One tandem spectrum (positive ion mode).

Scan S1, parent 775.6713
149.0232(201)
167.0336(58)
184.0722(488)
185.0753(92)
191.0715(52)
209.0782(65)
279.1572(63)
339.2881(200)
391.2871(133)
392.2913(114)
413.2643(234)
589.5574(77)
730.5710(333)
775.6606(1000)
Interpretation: SM 39:0;O2, C44H91N2O6P, [M+H]+; sphingomyelin by its class-specific fragments. Sum composition; the individual chains are not resolved. RT 473 s.
Peak formulas, by exact mass: 149.0232: C8H5O3+; 184.0722: C5H15NO4P+; 339.2881: C21H39O3+; 775.6606: C44H92N2O6P+ (precursor)

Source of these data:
Sample origin: Homo sapiens
Material: plasma
Dataset: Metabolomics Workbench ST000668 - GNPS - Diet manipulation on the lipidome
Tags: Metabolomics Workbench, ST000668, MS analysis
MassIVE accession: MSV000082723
